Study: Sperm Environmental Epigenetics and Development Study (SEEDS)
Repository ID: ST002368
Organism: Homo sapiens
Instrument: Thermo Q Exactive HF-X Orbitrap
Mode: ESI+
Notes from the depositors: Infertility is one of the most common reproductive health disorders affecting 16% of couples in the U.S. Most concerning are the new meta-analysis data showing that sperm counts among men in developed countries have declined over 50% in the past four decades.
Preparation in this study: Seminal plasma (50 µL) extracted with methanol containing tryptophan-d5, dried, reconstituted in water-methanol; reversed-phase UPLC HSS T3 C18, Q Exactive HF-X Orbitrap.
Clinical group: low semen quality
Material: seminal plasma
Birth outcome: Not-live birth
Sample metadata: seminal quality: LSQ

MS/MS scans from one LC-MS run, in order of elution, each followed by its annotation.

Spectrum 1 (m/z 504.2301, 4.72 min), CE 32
(84.0445, 69.24) C4H6NO+
(86.0965, 49.00) C5H12N+
(102.0551, 38.89) C4H8NO2+
(129.0660, 100.00) C5H9N2O2+
(132.1023, 22.74) C6H14NO2+
(147.0764, 19.62) C5H11N2O3+
(201.1232, 14.83) C9H17N2O3+
(212.1016, 24.19)
(223.0712, 13.79) C10H11N2O4+
(240.0979, 81.54) C10H14N3O4+
(247.1289, 58.01) C10H19N2O5+
(258.1084, 31.67) C10H16N3O5+
(338.0995, 18.04) C16H18O8+•
(355.1246, 57.23) C14H19N4O7+ (C6H15NO3 lost)
C20H34N5O10+; most likely C20H33N5O10 as [M+H]+. No structure assigned. Class: Polypeptides. Confidence 0.99.

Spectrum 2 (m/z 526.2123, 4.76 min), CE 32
(56.0497, 30.81) C3H6N+
(70.0653, 74.27) C4H8N+
(72.0811, 100.00) C4H10N+
(84.0450, 54.25) C4H6NO+
(84.0804, 67.77) C5H10N+
(86.0964, 75.93) C5H12N+
(101.0708, 21.41) C4H9N2O+
(104.0536, 23.03)
(106.0495, 20.13) C3H8NO3+
(110.0716, 95.95) C5H8N3+
(129.1028, 57.03) C6H13N2O+
(187.1443, 23.28) C9H19N2O2+
(413.1296, 18.55)
(526.2179, 29.93) C20H33N5NaO10+ precursor
C20H33N5NaO10+; most likely C20H33N5O10 as [M+Na]+. No structure assigned. This ion alone may not settle the call. Confidence 0.93.

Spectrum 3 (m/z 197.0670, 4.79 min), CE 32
(112.0509, 0.60) C4H6N3O+ (C3H3NO2 lost)
(140.0456, 30.52) C5H6N3O2+ (C2H3NO lost)
(158.0562, 2.15) C5H8N3O3+ (C2HN lost)
(179.0573, 0.61) C7H7N4O2+ (H2O lost)
(182.0442, 1.91)
(197.0670, 100.00) C7H9N4O3+ precursor
C7H8N4O3, seen as [M+H]+. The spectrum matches 1,7-dimethyluric acid, Cn1c(=O)[nH]c2[nH]c(=O)n(C)c2c1=O (MSI level 2). Compound class: Organoheterocyclic compounds > Imidazopyrimidines.

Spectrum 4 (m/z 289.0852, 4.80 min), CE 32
(70.0653, 10.92) C4H8N+
(100.0217, 16.92) C4H6NS+ (C7H11NO5 lost)
(116.0708, 31.93) C5H10NO2+ (C6H7NO3S lost)
(146.0272, 18.55) C5H8NO2S+ (C6H9NO3 lost)
(156.0479, 20.51) C7H10NOS+ (C4H7NO4 lost)
(197.0749, 6.45) C9H13N2OS+ (C2H4O4 lost)
(202.0532, 8.51) C8H12NO3S+ (C3H5NO2 lost)
(243.0801, 100.00) C10H15N2O3S+ (CH2O2 lost)
(243.1242, 1.81)
(289.0843, 33.08) C11H17N2O5S+ precursor
C11H17N2O5S+; most likely C11H16N2O5S as [M+H]+. No structure assigned. Class: Carboxylic acids and derivatives. Confidence 0.99.
Candidates for C11H16N2O5S [M+H]+, with the chance of each: CC1(C(=O)O)NC(C(=O)N2CCCC2C(=O)O)CS1 (in silico), p=0.06 | O=C(O)C1CSCC(C(=O)N2CCCC2C(=O)O)N1 (in silico), p=0.05 | not listed, p=0.89

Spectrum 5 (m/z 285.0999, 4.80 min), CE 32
(58.0650, 5.20) C3H8N+
(72.0810, 5.13) C4H10N+
(81.0696, 11.94) C6H9+
(84.0805, 13.15) C5H10N+
(86.0961, 6.77) C5H12N+ (C9H6KNO2 lost)
(99.0796, 4.99) C6H11O+ (C8H7KN2O lost)
(110.0726, 5.34)
(112.1119, 20.21) C7H14N+ (C7H4KNO2 lost)
(198.0306, 26.93)
(226.0264, 100.00) C11H9KNO2+ (C3H9N lost)
(268.9767, 6.92)
(269.2220, 11.12)
(271.0353, 11.33)
(285.0992, 96.34) C14H18KN2O2+ precursor
Ion formula C14H18KN2O2+; adduct and structure open. This ion alone may not settle the call. Confidence 0.98.

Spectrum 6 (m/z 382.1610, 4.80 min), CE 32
(72.0808, 3.07)
(84.0448, 4.21) C4H6NO+
(84.0809, 3.48)
(86.0964, 2.25)
(110.0710, 3.44)
(120.0809, 100.00) C8H10N+
(130.0507, 1.65)
(201.1225, 2.49)
(235.1089, 2.15)
(253.1179, 16.56) C12H17N2O4+ (C5H7NO3 lost)
(259.1096, 2.12)
(277.1170, 8.88)
(346.1430, 1.53)
(382.1610, 3.07) C17H24N3O7+ precursor
C17H24N3O7+; most likely C17H23N3O7 as [M+H]+. No structure assigned. Class: Carboxylic acids and derivatives. Confidence 1.00.
Candidates for C17H23N3O7 [M+H]+, with the chance of each: NC(CCC(=O)NC(Cc1ccccc1)C(=O)NC(CO)C(=O)O)C(=O)O (in silico), p=0.22 | not listed, p=0.78

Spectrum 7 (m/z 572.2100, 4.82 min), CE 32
(110.0714, 48.88) C5H8N3+
(136.0871, 12.89) C7H10N3+
(166.0612, 6.74) C7H8N3O2+
(180.0768, 6.60) C8H10N3O2+
(190.0613, 6.76) C9H8N3O2+
(207.0878, 5.35) C9H11N4O2+
(208.0719, 6.56) C9H10N3O3+
(225.0983, 23.56) C9H13N4O3+
(235.0826, 12.99) C10H11N4O3+
(236.0667, 19.34) C10H10N3O4+
(253.0931, 100.00) C10H13N4O4+
(350.1096, 9.91) C14H16N5O6+
(368.1202, 29.32) C14H18N5O7+
(572.2103, 23.73) C25H30N7O9+ precursor
C25H30N7O9+; most likely C25H29N7O9 as [M+H]+. No structure assigned. Class: Polypeptides. Confidence 1.00.
Candidates for C25H29N7O9 [M+H]+, with the chance of each: NC(CC(=O)O)C(=O)NC(Cc1cnc[nH]1)C(=O)NC(CC(=O)O)C(=O)NC(Cc1c[nH]c2ccccc12)C(=O)O (in silico), p=0.22 | not listed, p=0.78

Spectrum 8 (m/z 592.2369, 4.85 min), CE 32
(88.0396, 20.15) C3H6NO2+
(130.0655, 21.09) C9H8N+
(132.0806, 8.17) C9H10N+
(133.0610, 60.74) C4H9N2O3+
(159.0919, 100.00) C10H11N2+
(170.0607, 8.08) C11H8NO+
(226.0827, 7.54) C9H12N3O4+
(227.0667, 16.93) C9H11N2O5+
(244.0931, 95.56) C9H14N3O5+
(274.1185, 16.70) C14H16N3O3+
(332.1239, 16.67) C16H18N3O5+
(349.1518, 33.20) C16H21N4O5+
(430.1723, 21.30)
(517.2017, 8.46)
C25H34N7O10+; most likely C25H33N7O10 as [M+H]+. No structure assigned. Class: Polypeptides. Confidence 0.98.
Candidates for C25H33N7O10 [M+H]+, with the chance of each: NC(=O)CCC(NC(=O)C(N)CC(=O)O)C(=O)NC(Cc1c[nH]c2ccccc12)C(=O)NC(CO)C(=O)NCC(=O)O (in silico), p=0.14 | not listed, p=0.86

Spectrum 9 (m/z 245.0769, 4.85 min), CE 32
(84.0445, 64.89) C4H6NO+ (C5H7NO5 lost)
(85.0284, 12.90) C4H5O2+ (C5H8N2O4 lost)
(88.0395, 51.03) C3H6NO2+ (C6H7NO4 lost)
(98.0238, 20.62) C4H4NO2+ (C5H9NO4 lost)
(102.0551, 90.33) C4H8NO2+ (C5H5NO4 lost)
(136.0394, 13.75) C7H6NO2+ (C2H7NO4 lost)
(139.0501, 14.73) C6H7N2O2+ (C3H6O4 lost)
(154.0503, 17.26) C7H8NO3+ (C2H5NO3 lost)
(157.0611, 25.73) C6H9N2O3+ (C3H4O3 lost)
(172.0607, 21.79) C7H10NO4+ (C2H3NO2 lost)
(181.0609, 90.14) C8H9N2O3+ (CH2O2 + H2O lost)
(185.0559, 17.46) C7H9N2O4+ (C2H4O2 lost)
(199.0719, 34.57) C8H11N2O4+ (CH2O2 lost)
(217.0823, 100.00) C8H13N2O5+ (CO lost)
Ion formula C9H13N2O6+; adduct and structure open. Class: Carboxylic acids and derivatives. Confidence 1.00.

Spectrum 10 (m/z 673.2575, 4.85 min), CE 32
(110.0715, 39.82) C5H8N3+
(136.0872, 11.08) C7H10N3+
(165.0776, 5.24) C7H9N4O+
(166.0612, 5.89) C7H8N3O2+
(180.0780, 6.74)
(225.0988, 22.00) C9H13N4O3+
(235.0826, 13.45) C10H11N4O3+
(236.0665, 16.92) C10H10N3O4+
(253.0933, 100.00) C10H13N4O4+
(350.1099, 16.46) C14H16N5O6+
(368.1205, 61.43) C14H18N5O7+
(526.2020, 7.53)
(554.2015, 11.77)
(673.2595, 15.36) C29H37N8O11+ precursor
C29H37N8O11+; most likely C29H36N8O11 as [M+H]+. No structure assigned. Class: Polypeptides. Confidence 0.99.
Candidates for C29H36N8O11 [M+H]+, with the chance of each: CC(O)C(NC(=O)C(Cc1c[nH]c2ccccc12)NC(=O)C(CC(=O)O)NC(=O)C(Cc1cnc[nH]1)NC(=O)C(N)CC(=O)O)C(=O)O (in silico), p=0.19 | not listed, p=0.81

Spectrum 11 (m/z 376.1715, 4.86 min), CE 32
(84.0447, 14.07) C4H6NO+
(86.0965, 16.86) C5H12N+
(88.0396, 12.98) C3H6NO2+
(102.0550, 22.83) C4H8NO2+
(132.1023, 17.80) C6H14NO2+
(154.0507, 5.62) C7H8NO3+
(157.0610, 8.40) C6H9N2O3+
(172.0627, 7.09)
(181.0612, 36.91) C8H9N2O3+ (C7H17NO5 lost)
(197.1285, 5.58) C10H17N2O2+ (C5H9NO6 lost)
(199.0716, 17.75) C8H11N2O4+ (C7H15NO4 lost)
(217.0821, 100.00) C8H13N2O5+ (C7H13NO3 lost)
(243.1348, 10.30) C11H19N2O4+ (C4H7NO4 lost)
(245.0769, 67.87) C9H13N2O6+ (C6H13NO2 lost)
C15H26N3O8+; most likely C15H25N3O8 as [M+H]+. No structure assigned. Class: Polypeptides. Confidence 0.99.
Candidates for C15H25N3O8 [M+H]+, with the chance of each: Asp-Glu-Leu, CC(C)CC(NC(=O)C(CCC(=O)O)NC(=O)C(N)CC(=O)O)C(=O)O, p=0.10 | Asp-Glu-Ile, CCC(C)C(NC(=O)C(CCC(=O)O)NC(=O)C(N)CC(=O)O)C(=O)O, p=0.07 | Glu-Asp-Ile, CCC(C)C(NC(=O)C(CC(=O)O)NC(=O)C(N)CCC(=O)O)C(=O)O, p=0.04 | not listed, p=0.79

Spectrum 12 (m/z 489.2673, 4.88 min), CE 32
(70.0653, 22.25) C4H8N+
(83.0604, 15.10) C4H7N2+
(84.0444, 13.18) C4H6NO+
(84.0809, 33.45) C5H10N+
(110.0713, 16.63) C5H8N3+
(129.1024, 100.00) C6H13N2O+
(156.0765, 9.87) C6H10N3O2+
(222.1237, 13.90) C11H16N3O2+
(239.1503, 47.27) C11H19N4O2+
(240.1345, 41.11) C11H18N3O3+
(355.1608, 18.48) C15H23N4O6+ (C5H14N2O2 lost)
(471.2567, 32.79) C20H35N6O7+ (H2O lost)
(472.2409, 29.25) C20H34N5O8+ (NH3 lost)
(489.2692, 25.12) C20H37N6O8+ precursor
C20H37N6O8+; most likely C20H36N6O8 as [M+H]+. No structure assigned. Class: Carboxylic acids and derivatives. Confidence 0.99.
Candidates for C20H36N6O8 [M+H]+, with the chance of each: CC(C)C(NC(=O)C(CC(=O)O)NC(=O)C(CCCCN)NC(=O)C(N)CCC(N)=O)C(=O)O (in silico), p=0.18 | not listed, p=0.82

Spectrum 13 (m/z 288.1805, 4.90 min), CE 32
(60.0808, 3.93) C3H10N+
(84.0804, 2.37)
(85.0286, 8.56) C4H5O2+
(85.0649, 66.02) C5H9O+
(112.1119, 2.84) C7H14N+ (C7H12O5 lost)
(127.0753, 2.58)
(144.1024, 3.46) C7H14NO2+ (C7H12O3 lost)
(145.0858, 6.23) C7H13O3+ (C7H13NO2 lost)
(196.0597, 1.61)
(214.0739, 1.83)
(229.1064, 11.11) C11H17O5+ (C3H9N lost)
(243.0800, 4.49)
(245.0024, 1.60)
(288.1809, 100.00) C14H26NO5+ precursor
Ion formula C14H26NO5+; adduct and structure open. Confidence 1.00.

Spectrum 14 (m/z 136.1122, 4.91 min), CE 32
(52.8998, 5.68)
(72.9374, 7.99)
(90.9479, 5.89)
(91.0544, 100.00) C7H7+ (C2H7N lost)
(106.9438, 7.28)
(119.0850, 36.39) C9H11+ (NH3 lost)
(136.1118, 42.62) C9H14N+ precursor
Ion formula C9H14N+; adduct and structure open. Class: Benzene and substituted derivatives. Confidence 1.00.

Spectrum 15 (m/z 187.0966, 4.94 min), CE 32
(57.0701, 2.85)
(80.9450, 1.56)
(85.0285, 100.00) C4H5O2+ (C5H10O2 lost)
(144.9983, 1.31)
(159.9858, 1.05)
(172.9915, 4.59)
(187.0950, 2.43) C9H15O4+ precursor
Ion formula C9H15O4+; adduct and structure open. Confidence 0.94.
Candidates for C9H14O4 [M+H]+, with the chance of each: (5-oxooxolan-3-yl) 3-methylbutanoate, CC(C)CC(=O)OC1COC(=O)C1, p=0.18 | (5-oxooxolan-3-yl) 2-methylbutanoate, CCC(C)C(=O)OC1COC(=O)C1, p=0.04 | (5-oxooxolan-3-yl) pentanoate, CCCCC(=O)OC1COC(=O)C1, p=0.03 | not listed, p=0.75

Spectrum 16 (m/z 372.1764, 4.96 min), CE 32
(84.0446, 48.80) C4H6NO+
(86.0965, 73.73) C5H12N+
(102.0551, 13.23) C4H8NO2+
(129.0669, 7.16) C5H9N2O2+
(132.1022, 100.00) C6H14NO2+
(167.0814, 14.32) C8H11N2O2+
(195.0768, 22.34) C9H11N2O3+ (C7H15NO4 lost)
(197.1289, 7.33) C10H17N2O2+ (C6H9NO5 lost)
(213.0883, 18.32)
(241.0825, 20.90) C10H13N2O5+ (C6H13NO2 lost)
(243.1347, 11.29) C11H19N2O4+ (C5H7NO3 lost)
(261.0896, 2.74)
(308.1599, 2.35)
(354.1666, 3.98)
Ion formula C16H26N3O7+; adduct and structure open. Class: Carboxylic acids and derivatives. Confidence 1.00.
Candidates for C16H27N3O8 [M+H-H2O]+, with the chance of each: Glu-Glu-Leu, CC(C)CC(NC(=O)C(CCC(=O)O)NC(=O)C(N)CCC(=O)O)C(=O)O, p=0.10 | Glu-Glu-Ile, CCC(C)C(NC(=O)C(CCC(=O)O)NC(=O)C(N)CCC(=O)O)C(=O)O, p=0.04 | not listed, p=0.86

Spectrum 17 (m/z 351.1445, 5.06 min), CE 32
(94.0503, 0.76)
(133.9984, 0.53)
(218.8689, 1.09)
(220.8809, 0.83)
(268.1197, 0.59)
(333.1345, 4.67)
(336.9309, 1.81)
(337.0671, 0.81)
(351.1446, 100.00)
Not annotated.

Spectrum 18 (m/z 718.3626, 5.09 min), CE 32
(70.0649, 28.47) C4H8N+
(72.0810, 42.02) C4H10N+
(84.0444, 69.53) C4H6NO+
(84.0808, 35.40) C5H10N+
(86.0966, 66.31) C5H12N+
(101.0710, 100.00) C4H9N2O+
(102.0555, 29.59) C4H8NO2+
(110.0714, 73.97) C5H8N3+
(185.1649, 49.51) C10H21N2O+
(203.1029, 27.00) C8H15N2O4+
(212.1034, 36.18) C9H14N3O3+
(213.1592, 28.30) C11H21N2O2+
(231.0979, 30.49) C9H15N2O5+
(341.2192, 47.80) C16H29N4O4+
C30H52N7O13+; most likely C30H51N7O13 as [M+H]+. No structure assigned. Class: Carboxylic acids and derivatives. Confidence 0.98.

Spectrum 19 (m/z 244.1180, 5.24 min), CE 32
(69.0700, 7.28) C5H9+ (C6H9NO5 lost)
(73.0285, 1.56)
(73.0649, 2.74)
(85.0284, 4.07) C4H5O2+ (C7H13NO3 lost)
(86.0965, 10.10) C5H12N+ (C6H6O5 lost)
(97.0651, 2.07)
(130.0501, 6.01) C5H8NO3+ (C6H10O2 lost)
(141.0909, 1.52)
(142.0500, 37.77) C6H8NO3+ (C5H10O2 lost)
(156.0655, 2.82)
(169.0860, 35.16) C9H13O3+ (C2H5NO2 lost)
(198.1126, 78.56) C10H16NO3+ (CH2O2 lost)
(216.1225, 1.18)
(244.1181, 100.00) C11H18NO5+ precursor
Ion formula C11H18NO5+; adduct and structure open. Class: Carboxylic acids and derivatives. Confidence 1.00.

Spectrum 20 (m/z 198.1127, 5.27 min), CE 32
(85.0285, 6.05) C4H5O2+ (C6H11NO lost)
(86.0601, 91.75) C4H8NO+ (C6H8O2 lost)
(86.0966, 6.44) C5H12N+ (C5H4O3 lost)
(96.0446, 18.35) C5H6NO+ (C5H10O2 lost)
(112.0756, 8.98) C6H10NO+ (C4H6O2 lost)
(113.0599, 9.46) C6H9O2+ (C4H7NO lost)
(114.0552, 79.69) C5H8NO2+ (C5H8O lost)
(124.1120, 7.43) C8H14N+ (C2H2O3 lost)
(130.0501, 5.62) C5H8NO3+ (C5H8 lost)
(142.0501, 100.00) C6H8NO3+ (C4H8 lost)
(152.1072, 84.91) C9H14NO+ (CH2O2 lost)
(169.0859, 24.79) C9H13O3+ (CH3N lost)
(170.1177, 42.87) C9H16NO2+ (CO lost)
(198.1124, 42.53) C10H16NO3+ precursor
Ion formula C10H16NO3+; adduct and structure open. Confidence 0.99.

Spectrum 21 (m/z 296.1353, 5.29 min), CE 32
(84.0808, 1.17)
(164.0933, 100.00) C7H10N5+ (C5H8O4 lost)
(164.1181, 1.76)
(265.0225, 1.21)
(266.9972, 1.33)
(281.0509, 2.71)
(283.0292, 3.79)
(296.1354, 40.26) C12H18N5O4+ precursor
Best ion formula, uncertain: C12H18N5O4+. Confidence 0.78.
Candidates for C12H17N5O4 [M+H]+, with the chance of each: N6,N6-Dimethyladenosine, CN(C)c1ncnc2c1ncn2C1OC(CO)C(O)C1O, p=0.16 | not listed, p=0.84

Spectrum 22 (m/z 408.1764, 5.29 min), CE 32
(70.0653, 12.27) C4H8N+
(84.0806, 3.11)
(86.0962, 1.92)
(91.0541, 2.14)
(110.0709, 3.45)
(116.0706, 53.71) C5H10NO2+
(119.0488, 2.91)
(129.1014, 2.47)
(136.0518, 2.79)
(136.0759, 100.00) C8H10NO+
(136.1002, 2.58)
(279.1341, 27.54) C14H19N2O4+ (C5H7NO3 lost)
(293.1140, 20.52) C14H17N2O5+ (C5H9NO2 lost)
(381.0826, 2.15)
C19H26N3O7+; most likely C19H25N3O7 as [M+H]+. No structure assigned. Class: Carboxylic acids and derivatives. Confidence 1.00.
Candidates for C19H25N3O7 [M+H]+, with the chance of each: NC(CCC(=O)NC(Cc1ccc(O)cc1)C(=O)N1CCCC1C(=O)O)C(=O)O (in silico), p=0.13 | Tyr-Glu-Pro, NC(Cc1ccc(O)cc1)C(=O)NC(CCC(=O)O)C(=O)N1CCCC1C(=O)O, p=0.04 | not listed, p=0.83

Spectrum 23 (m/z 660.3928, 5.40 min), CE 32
(72.0810, 100.00) C4H10N+
(84.0445, 54.49) C4H6NO+
(84.0810, 40.87) C5H10N+
(86.0966, 93.80) C5H12N+
(101.0712, 27.42) C4H9N2O+
(102.0550, 23.06) C4H8NO2+
(110.0714, 62.06) C5H8N3+
(129.1021, 54.79) C6H13N2O+
(130.0502, 18.33) C5H8NO3+
(140.0713, 17.76) C7H10NO2+
(147.0770, 16.30) C5H11N2O3+
(185.1647, 49.24) C10H21N2O+
(203.1028, 16.65) C8H15N2O4+
(213.1590, 16.41)
C29H54N7O10+; most likely C29H53N7O10 as [M+H]+. No structure assigned. Class: Carboxylic acids and derivatives. Confidence 0.97.

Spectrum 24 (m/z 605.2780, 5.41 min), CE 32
(72.0809, 59.21) C4H10N+
(74.0601, 84.10) C3H8NO+
(84.0445, 68.53) C4H6NO+
(84.0806, 28.27) C5H10N+
(86.0965, 28.22) C5H12N+
(102.0551, 37.10) C4H8NO2+
(110.0719, 53.43) C5H8N3+
(119.0817, 100.00) C4H11N2O2+
(140.0705, 26.28) C7H10NO2+
(195.0770, 40.43) C9H11N2O3+
(230.1139, 89.38) C9H16N3O4+
(245.0767, 33.60) C9H13N2O6+
(345.1403, 44.04)
(474.1889, 28.34) C23H28N3O8+ (CH13N3O4 lost)
C24H41N6O12+; most likely C24H40N6O12 as [M+H]+. No structure assigned. Class: Carboxylic acids and derivatives. Confidence 0.98.

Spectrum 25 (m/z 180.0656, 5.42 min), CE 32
(53.0387, 1.04)
(105.0337, 100.00) C7H5O+ (C2H5NO2 lost)
Ion formula C9H10NO3+; adduct and structure open. Confidence 0.99.

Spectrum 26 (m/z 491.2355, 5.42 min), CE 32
(74.0601, 17.98) C3H8NO+
(84.0446, 19.52) C4H6NO+
(86.0965, 21.75) C5H12N+
(102.0550, 17.99) C4H8NO2+
(132.1020, 32.08) C6H14NO2+
(140.0706, 28.74) C7H10NO2+
(168.0653, 18.33) C8H10NO3+
(185.0925, 14.07) C8H13N2O3+
(197.1287, 32.18) C10H17N2O2+
(203.1026, 85.35) C8H15N2O4+
(231.0975, 87.26) C9H15N2O5+
(243.1339, 100.00) C11H19N2O4+
(261.1446, 27.95) C11H21N2O5+
(360.1395, 26.98) C14H22N3O8+ (C6H13NO2 lost)
C20H35N4O10+; most likely C20H34N4O10 as [M+H]+. No structure assigned. Class: Polypeptides. Confidence 0.99.
Candidates for C20H34N4O10 [M+H]+, with the chance of each: CC(C)CC(NC(=O)C(CCC(=O)O)NC(=O)C(CCC(=O)O)NC(=O)C(N)C(C)O)C(=O)O (in silico), p=0.09 | CCC(C)C(NC(=O)C(CCC(=O)O)NC(=O)C(CCC(=O)O)NC(=O)C(N)C(C)O)C(=O)O (in silico), p=0.03 | not listed, p=0.88

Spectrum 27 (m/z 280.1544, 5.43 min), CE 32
(60.0811, 8.53) C3H10N+
(85.0285, 100.00) C4H5O2+ (C11H17NO2 lost)
(91.0543, 6.75) C7H7+ (C8H15NO4 lost)
(105.0337, 54.25) C7H5O+ (C8H17NO3 lost)
(106.0369, 1.33)
(144.1026, 3.66)
(162.0561, 1.72)
(205.9907, 1.06)
(221.0811, 14.84) C12H13O4+ (C3H9N lost)
(223.9995, 1.43)
(235.9994, 1.03)
(280.1542, 84.72) C15H22NO4+ precursor
Ion formula C15H22NO4+; adduct and structure open. Confidence 1.00.
Candidates for C15H21NO4 [M+H]+, with the chance of each: Phenylacetyl-carnitine, C[N+](C)(C)CC(CC(=O)[O-])OC(=O)Cc1ccccc1, p=0.30 | not listed, p=0.70

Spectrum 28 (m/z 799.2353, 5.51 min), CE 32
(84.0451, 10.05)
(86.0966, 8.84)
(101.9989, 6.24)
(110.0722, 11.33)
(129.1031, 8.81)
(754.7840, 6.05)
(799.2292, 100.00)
Not annotated.

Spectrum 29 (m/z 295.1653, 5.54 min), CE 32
(70.0289, 3.76)
(84.0443, 7.65) C4H6NO+
(86.0962, 6.21) C5H12N+
(88.0396, 4.54)
(91.0542, 3.34) C7H7+
(119.0493, 6.14) C8H7O+ (C7H16N2O3 lost)
(120.0810, 37.50) C8H10N+ (C7H13NO4 lost)
(130.0503, 3.23)
(136.0758, 100.00) C8H10NO+ (C7H13NO3 lost)
(166.0862, 28.96) C9H12NO2+ (C6H11NO2 lost)
(186.0915, 3.35)
(232.0971, 3.62)
(278.1045, 3.03)
(295.1681, 5.65) C15H23N2O4+ precursor
[M+H]+ of C15H22N2O4. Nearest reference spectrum H-Tyr-Leu-OH, CC(C)CC(NC(=O)C(N)Cc1ccc(O)cc1)C(=O)O; the fit is partial, so an isomer is as likely. Compound class: Carboxylic acids and derivatives.

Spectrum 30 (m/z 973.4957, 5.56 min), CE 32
(70.0653, 7.96) C4H8N+
(72.0808, 30.76) C4H10N+
(127.0867, 7.01) C6H11N2O+
(141.1022, 9.58) C7H13N2O+
(169.0975, 10.25) C8H13N2O2+
(186.1238, 56.05) C8H16N3O2+
(201.1233, 8.34) C9H17N2O3+
(214.1184, 32.18) C9H16N3O3+
(229.1184, 9.97) C10H17N2O4+
(239.1503, 6.63) C11H19N4O2+
(313.1874, 10.13) C14H25N4O4+
(442.2295, 6.54)
(532.2734, 13.23)
(973.4965, 100.00) C40H69N12O16+ precursor
C40H69N12O16+; most likely C40H68N12O16 as [M+H]+. No structure assigned. Class: Polypeptides. Confidence 0.93.

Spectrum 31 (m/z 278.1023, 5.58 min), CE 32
(79.0547, 2.33)
(85.0285, 1.63)
(103.0543, 23.28) C8H7+ (C6H9NO5 lost)
(107.0492, 13.77) C7H7O+ (C7H9NO4 lost)
(112.1123, 1.43)
(120.0810, 16.93) C8H10N+ (C6H6O5 lost)
(121.0650, 1.73)
(130.0497, 2.97)
(131.0494, 33.37) C9H7O+ (C5H9NO4 lost)
(146.0609, 1.57)
(149.0599, 7.60) C9H9O2+ (C5H7NO3 lost)
(186.0914, 16.33) C12H12NO+ (C2H4O4 lost)
(232.0970, 100.00) C13H14NO3+ (CH2O2 lost)
(278.1024, 90.72) C14H16NO5+ precursor
C14H16NO5+; most likely C14H15NO5 as [M+H]+. No structure assigned. Class: Carboxylic acids and derivatives. Confidence 0.86.
Candidates, with the chance of each: O=C(O)C1CCC(=O)N1C(Cc1ccccc1)C(=O)O as [M+H]+ (in silico), p=0.17 | 2-[[(1R)-1-carboxy-2-phenylethyl]amino]pentanedioic acid, O=C(O)CCC(NC(Cc1ccccc1)C(=O)O)C(=O)O as [M+H-H2O]+, p=0.07 | O=C(O)C1CC(=O)N(C(Cc2ccccc2)C(=O)O)C1 as [M+H]+, p=0.05 | CC(=CC(=O)O)C(=O)NC(Cc1ccccc1)C(=O)O as [M+H]+, p=0.04 | not listed, p=0.67

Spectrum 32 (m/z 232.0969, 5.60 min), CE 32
(85.0286, 14.50) C4H5O2+ (C9H9NO lost)
(103.0542, 4.45) C8H7+ (C5H7NO3 lost)
(107.0492, 2.89)
(120.0810, 5.42) C8H10N+ (C5H4O3 lost)
(131.0496, 4.10) C9H7O+ (C4H7NO2 lost)
(143.0717, 2.76)
(173.0805, 2.97)
(183.9125, 9.16)
(184.0755, 4.12) C12H10NO+ (CH4O2 lost)
(186.0916, 100.00) C12H12NO+ (CH2O2 lost)
(199.9427, 2.43)
(204.1034, 3.65)
(217.9532, 2.90)
(232.0968, 20.42) C13H14NO3+ precursor
Ion formula C13H14NO3+; adduct and structure open. Class: Carboxylic acids and derivatives. Confidence 0.99.

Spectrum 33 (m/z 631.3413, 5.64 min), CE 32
(70.0654, 11.69) C4H8N+
(72.0809, 50.34) C4H10N+
(84.0445, 11.27) C4H6NO+
(86.0965, 15.73) C5H12N+
(110.0716, 9.92) C5H8N3+
(183.1137, 8.84) C9H15N2O2+
(201.1236, 23.23) C9H17N2O3+
(229.1186, 24.93) C10H17N2O4+
(239.1503, 11.20) C11H19N4O2+
(274.1873, 13.93) C11H24N5O3+
(287.1345, 16.50)
(403.2300, 37.60)
(502.2987, 15.25) C21H40N7O7+ (C5H7NO3 lost)
(631.3413, 100.00) C26H47N8O10+ precursor
C26H47N8O10+; most likely C26H46N8O10 as [M+H]+. No structure assigned. Confidence 1.00.
Candidates for C26H46N8O10 [M+H]+, with the chance of each: CC(C)C(NC(=O)C(N)CCC(=O)O)C(=O)NC(C(=O)NC(CCCNC(=N)N)C(=O)NC(CCC(=O)O)C(=O)O)C(C)C (in silico), p=0.11 | not listed, p=0.89
